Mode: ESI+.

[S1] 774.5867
774.5881 91 <precursor>
772.5728 7
472.3644 2
184.0744 3
178.1083 7 <C7H16NO4+>
133.1059 3
132.1025 37 <C6H14NO2+>
105.1111 6
104.1076 100 <C5H14NO+>
86.0969 5 <C5H12N+>
73.0288 2
Annotation: Ion formula probably C46H80NO8+. RT = 20.7 min

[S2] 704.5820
704.5839 100 <precursor>
702.5692 8
157.0499 7 <C7H9O4+>
147.1166 5 <C11H15+>
144.1017 8
135.1172 5 <C10H15+>
121.1017 12 <C9H13+>
109.1011 5 <C8H13+>
107.0868 7
95.0861 12 <C7H11+>
93.0706 6 <C7H9+>
85.0289 38 <C4H5O2+>
81.0711 8
Annotation: Formula only (level 4): ion C43H78NO6+; adduct uncertain. RT = 21.0 min

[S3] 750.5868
750.5873 81 <precursor>
392.2929 3
361.2746 6 <C23H37O3+>
178.1081 6 <C7H16NO4+>
133.1049 3
132.1024 32 <C6H14NO2+>
105.1108 5
104.1076 100 <C5H14NO+>
86.0972 5 <C5H12N+>
Annotation: Composition C44H80NO8+; not identified further. RT = 21.2 min

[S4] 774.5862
774.5892 99 <precursor>
772.5739 22
518.3499 2
472.3651 2
184.0741 3
178.1085 6 <C7H16NO4+>
133.1055 2
132.1025 38 <C6H14NO2+>
105.1110 6
104.1077 100 <C5H14NO+>
86.0971 5 <C5H12N+>
Annotation: Ion formula probably C46H80NO8+. RT = 20.6 min

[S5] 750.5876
750.5881 80 <precursor>
748.5715 3
392.2944 2
361.2747 4 <C23H37O3+>
178.1081 7 <C7H16NO4+>
133.1047 3
132.1024 34 <C6H14NO2+>
105.1109 5
104.1077 100 <C5H14NO+>
86.0970 4 <C5H12N+>
Annotation: Composition C44H80NO8+; not identified further. RT = 21.0 min

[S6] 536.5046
519.4968 13
518.4934 42 <C34H64NO2+ (loss of H2O)>
500.4819 3
280.2645 15 <C18H34NO+>
263.2572 18
262.2535 100 <C18H32N+>
256.2639 4 <C16H34NO+>
250.2533 9 <C17H32N+>
122.0982 3
119.0870 3
105.0701 3
96.0814 4
95.0858 5 <C7H11+>
95.0732 3
94.0658 14 <C6H8N+>
93.0703 5 <C7H9+>
82.0658 3
81.0703 5 <C6H9+>
Annotation: Likely formula C34H65NO3 ([M+H]+, ion C34H66NO3+). Class: Sphingolipids. RT = 21.3 min

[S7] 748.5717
748.5734 100 <precursor>
746.5978 3
746.5591 2
492.3340 2
392.2950 2
361.2753 4 <C23H37O3+>
184.0741 10
178.1085 6 <C7H16NO4+>
133.1051 2
132.1025 31 <C6H14NO2+>
105.1111 4
104.1076 88 <C5H14NO+>
86.0970 4 <C5H12N+>
Annotation: Ion formula probably C44H78NO8+. RT = 20.6 min

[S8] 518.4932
518.4927 51 <precursor>
500.4838 7 <C34H62NO+ (loss of H2O)>
280.2635 17 <C18H34NO+>
263.2564 17
262.2532 100 <C18H32N+>
256.2627 4
250.2533 9 <C17H32N+>
119.0859 4 <C9H11+>
107.0861 5 <C8H11+>
95.0862 7 <C7H11+>
94.0659 21 <C6H8N+>
93.0697 5 <C7H9+>
91.0549 5 <C7H7+>
Annotation: Composition C34H64NO2+; not identified further. RT = 21.4 min

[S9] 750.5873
750.5878 80 <precursor>
748.5732 3
392.2940 2
361.2745 4 <C23H37O3+>
178.1081 7 <C7H16NO4+>
133.1045 3
132.1026 32 <C6H14NO2+>
105.1110 6
104.1076 100 <C5H14NO+>
86.0969 4
Annotation: Likely formula C44H79NO8 ([M+H]+, ion C44H80NO8+). RT = 21.0 min

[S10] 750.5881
750.5875 78 <precursor>
392.2932 3
361.2755 5 <C23H37O3+>
178.1081 6 <C7H16NO4+>
133.1041 3
132.1024 31 <C6H14NO2+>
105.1105 5
104.1076 100 <C5H14NO+>
86.0970 4 <C5H12N+>
Annotation: Composition C44H80NO8+; not identified further. RT = 21.3 min

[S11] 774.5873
774.5882 100 <precursor>
184.0749 2
178.1082 5 <C7H16NO4+>
133.1057 2
132.1025 31 <C6H14NO2+>
105.1110 4
104.1076 89 <C5H14NO+>
86.0973 3
Annotation: Ion formula probably C46H80NO8+. RT = 20.9 min

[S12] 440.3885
440.3896 100 <precursor>
109.1018 6 <C8H13+>
107.0860 6 <C8H11+>
95.0864 9 <C7H11+>
93.0710 5 <C7H9+>
81.0706 15 <C6H9+>
Annotation: Ion formula probably C30H50NO+. RT = 20.6 min

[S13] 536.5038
519.4966 14
518.4924 44 <C34H64NO2+ (loss of H2O)>
500.4842 5 <C34H62NO+ (loss of 2 H2O)>
280.2651 12 <C18H34NO+>
264.2672 5
263.2569 19
262.2541 100 <C18H32N+>
256.2634 4
250.2535 7 <C17H32N+>
96.0817 4 <C6H10N+>
95.0864 4 <C7H11+>
95.0722 4
94.0657 17 <C6H8N+>
93.0705 4
83.0863 3
82.0662 5 <C5H8N+>
81.0710 4 <C6H9+>
79.0548 4
Annotation: Likely formula C34H65NO3 ([M+H]+, ion C34H66NO3+). Class: Sphingolipids. RT = 21.3 min

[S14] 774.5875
774.5888 100 <precursor>
772.5735 9
472.3656 2
184.0740 2
178.1083 6 <C7H16NO4+>
132.1026 29 <C6H14NO2+>
105.1108 4
104.1076 86 <C5H14NO+>
86.0972 3
Annotation: Ion formula probably C46H80NO8+. RT = 20.7 min

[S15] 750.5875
750.5876 79 <precursor>
392.2929 2
361.2745 4
178.1079 7 <C7H16NO4+>
133.1047 3
132.1026 33 <C6H14NO2+>
105.1109 5
104.1076 100 <C5H14NO+>
86.0971 5 <C5H12N+>
Annotation: Composition C44H80NO8+; not identified further. RT = 21.0 min

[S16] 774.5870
774.5880 100 <precursor>
772.5750 3
472.3639 2
184.0744 3
178.1082 6 <C7H16NO4+>
133.1051 2
132.1026 31 <C6H14NO2+>
105.1108 4
104.1076 87 <C5H14NO+>
86.0972 3
Annotation: Ion formula probably C46H80NO8+. RT = 20.9 min

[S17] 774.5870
774.5885 100 <precursor>
772.5736 12
518.3495 2
472.3659 2
184.0742 2
178.1080 6 <C7H16NO4+>
132.1025 27 <C6H14NO2+>
105.1109 5
104.1077 83 <C5H14NO+>
86.0974 3
Annotation: Ion formula probably C46H80NO8+. RT = 20.7 min

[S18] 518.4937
518.4926 55 <precursor>
280.2645 16 <C18H34NO+>
263.2563 13
262.2536 100 <C18H32N+>
250.2531 6 <C17H32N+>
121.1018 5 <C9H13+>
119.0866 4
96.0809 5 <C6H10N+>
95.0858 8 <C7H11+>
94.0660 14 <C6H8N+>
93.0702 5 <C7H9+>
82.0657 5 <C5H8N+>
79.0551 5 <C6H7+>
Annotation: Likely formula C34H65NO3 ([M+H-H2O]+, ion C34H64NO2+). RT = 21.4 min

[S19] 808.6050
808.6065 71 <precursor>
523.3848 8
522.3804 31 <C30H52NO6+>
504.3718 5
236.1499 21 <C10H22NO5+>
185.0769 4
184.0743 100
144.1023 5 <C7H14NO2+>
125.0004 3
86.0970 3
Annotation: DGTS or DGTA betaine lipid; DGTS 40:8; C50H81NO7; [M+H]+. RT = 21.2 min

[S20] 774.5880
774.5880 80 <precursor>
184.0742 3
178.1081 7 <C7H16NO4+>
133.1051 2
132.1025 33 <C6H14NO2+>
105.1109 6
104.1076 100 <C5H14NO+>
86.0968 4 <C5H12N+>
Annotation: Ion formula probably C46H80NO8+. RT = 21.0 min

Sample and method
Organism: Orbicella faveolata
Mass spectrometer: impact II
Preparation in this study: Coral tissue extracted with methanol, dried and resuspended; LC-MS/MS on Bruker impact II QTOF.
Sample metadata: setting: Sand; time: Winter; health: healthy (SCTLD absent); material: coral tissue extract
Title: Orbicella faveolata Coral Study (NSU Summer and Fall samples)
